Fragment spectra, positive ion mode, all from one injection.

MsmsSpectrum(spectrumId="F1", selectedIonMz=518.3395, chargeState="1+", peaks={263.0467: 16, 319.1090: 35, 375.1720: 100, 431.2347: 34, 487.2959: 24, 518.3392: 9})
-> Not annotated. Retention 5.7 min.

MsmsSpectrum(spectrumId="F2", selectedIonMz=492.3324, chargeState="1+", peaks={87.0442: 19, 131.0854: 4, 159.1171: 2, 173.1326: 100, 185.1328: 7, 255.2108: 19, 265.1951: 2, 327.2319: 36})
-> Composition C28H46NO6+; not identified further. Class: Prenol lipids. Retention 5.6 min.
Peak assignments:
- m/z 327.2319 C22H31O2+ (C6H15NO4 lost)
- m/z 255.2108 C19H27+
- m/z 185.1328 C14H17+
- m/z 173.1326 C13H17+
- m/z 87.0442 C4H7O2+

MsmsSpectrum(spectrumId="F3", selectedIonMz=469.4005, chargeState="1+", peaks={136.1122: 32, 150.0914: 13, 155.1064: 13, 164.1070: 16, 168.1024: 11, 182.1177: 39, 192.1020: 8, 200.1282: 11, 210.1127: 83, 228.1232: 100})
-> Formula C27H52N2O4 ([M+H]+), rings plus double bonds: 3. No structure assigned. Retention 5.9 min.
Peak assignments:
- m/z 228.1232 C11H18NO4+
- m/z 210.1127 C11H16NO3+
- m/z 200.1282 C10H18NO3+
- m/z 192.1020 C11H14NO2+
- m/z 182.1177 C10H16NO2+
- m/z 168.1024 C9H14NO2+
- m/z 164.1070 C10H14NO+
- m/z 155.1064 C9H15O2+
- m/z 150.0914 C9H12NO+
- m/z 136.1122 C9H14N+

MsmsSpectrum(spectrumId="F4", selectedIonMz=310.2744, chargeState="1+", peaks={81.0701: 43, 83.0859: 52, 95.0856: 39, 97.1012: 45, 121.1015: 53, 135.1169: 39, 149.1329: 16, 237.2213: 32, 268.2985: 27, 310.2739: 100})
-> Composition C19H36NO2+; not identified further. Retention 5.5 min.
Peak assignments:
- m/z 310.2739 C19H36NO2+ (precursor)
- m/z 237.2213 C16H29O+ (C3H7NO lost)
- m/z 149.1329 C11H17+ (C8H19NO2 lost)
- m/z 135.1169 C10H15+ (C9H21NO2 lost)
- m/z 121.1015 C9H13+ (C10H23NO2 lost)
- m/z 97.1012 C7H13+
- m/z 95.0856 C7H11+
- m/z 83.0859 C6H11+
- m/z 81.0701 C6H9+

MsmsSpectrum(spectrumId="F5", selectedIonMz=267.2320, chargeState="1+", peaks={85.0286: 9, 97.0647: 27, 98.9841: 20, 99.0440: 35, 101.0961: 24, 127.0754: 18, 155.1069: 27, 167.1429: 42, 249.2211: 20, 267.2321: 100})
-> Composition C17H31O2+; not identified further. Retention 5.6 min.
Peak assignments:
- m/z 267.2321 C17H31O2+ (precursor)
- m/z 249.2211 C17H29O+ (H2O lost)
- m/z 167.1429 C11H19O+ (C6H12O lost)
- m/z 155.1069 C9H15O2+ (C8H16 lost)
- m/z 127.0754 C7H11O2+ (C10H20 lost)
- m/z 101.0961 C6H13O+ (C11H18O lost)
- m/z 99.0440 C5H7O2+ (C12H24 lost)
- m/z 97.0647 C6H9O+ (C11H22O lost)
- m/z 85.0286 C4H5O2+ (C13H26 lost)

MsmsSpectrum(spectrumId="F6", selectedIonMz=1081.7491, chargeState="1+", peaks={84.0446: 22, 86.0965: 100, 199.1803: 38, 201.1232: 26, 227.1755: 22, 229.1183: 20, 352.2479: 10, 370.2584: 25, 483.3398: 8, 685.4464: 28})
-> Ion C55H101N8O13+, likely [M+NH4]+ of C55H97N7O13; structure open. Class: Peptidomimetics. Retention 5.7 min.
Peak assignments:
- m/z 370.2584 C20H36NO5+
- m/z 352.2479 C20H34NO4+
- m/z 229.1183 C10H17N2O4+
- m/z 227.1755 C12H23N2O2+
- m/z 201.1232 C9H17N2O3+
- m/z 199.1803 C11H23N2O+
- m/z 86.0965 C5H12N+
- m/z 84.0446 C4H6NO+

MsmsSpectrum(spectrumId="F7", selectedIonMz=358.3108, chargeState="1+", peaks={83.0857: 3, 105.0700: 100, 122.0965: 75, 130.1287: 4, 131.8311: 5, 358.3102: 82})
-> Ion C24H40NO+, likely [M+H]+ of C24H39NO; structure open. Retention 5.8 min.
Peak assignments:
- m/z 358.3102 C24H40NO+ (precursor)
- m/z 122.0965 C8H12N+
- m/z 105.0700 C8H9+

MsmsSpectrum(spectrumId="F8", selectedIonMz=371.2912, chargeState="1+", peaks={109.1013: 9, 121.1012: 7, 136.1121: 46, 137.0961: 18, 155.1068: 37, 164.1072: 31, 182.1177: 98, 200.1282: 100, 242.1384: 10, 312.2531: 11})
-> Composition C20H39N2O4+; not identified further. Class: Fatty Acyls. Retention 5.5 min.
Peak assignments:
- m/z 312.2531 C18H34NO3+ (C2H5NO lost)
- m/z 242.1384 C12H20NO4+ (C8H19N lost)
- m/z 200.1282 C10H18NO3+ (C10H21NO lost)
- m/z 182.1177 C10H16NO2+ (C10H23NO2 lost)
- m/z 164.1072 C10H14NO+
- m/z 155.1068 C9H15O2+
- m/z 137.0961 C9H13O+
- m/z 136.1121 C9H14N+
- m/z 121.1012 C9H13+
- m/z 109.1013 C8H13+

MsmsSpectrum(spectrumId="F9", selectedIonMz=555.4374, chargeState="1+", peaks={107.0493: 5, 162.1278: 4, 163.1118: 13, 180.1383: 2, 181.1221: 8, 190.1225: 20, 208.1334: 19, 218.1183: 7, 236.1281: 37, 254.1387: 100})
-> Tentative composition C31H59N2O6+. Retention 5.9 min.
Peak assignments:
- m/z 254.1387 C13H20NO4+
- m/z 236.1281 C13H18NO3+
- m/z 218.1183 C13H16NO2+
- m/z 208.1334 C12H18NO2+
- m/z 190.1225 C12H16NO+
- m/z 181.1221 C11H17O2+
- m/z 163.1118 C11H15O+
- m/z 107.0493 C7H7O+

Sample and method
Organisms in the study include: Pseudomonas, Bacillus
Mass spectrometer: Q Exactive
Study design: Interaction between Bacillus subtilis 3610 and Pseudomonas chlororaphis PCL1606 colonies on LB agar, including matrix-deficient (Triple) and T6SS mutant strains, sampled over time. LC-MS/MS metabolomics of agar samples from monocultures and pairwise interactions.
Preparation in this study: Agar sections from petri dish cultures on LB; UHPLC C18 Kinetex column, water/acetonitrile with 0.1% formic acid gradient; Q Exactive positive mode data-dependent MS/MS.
Time: 24 h
Medium: LB agar
Dataset: Pseud Bac timecourse 2
MassIVE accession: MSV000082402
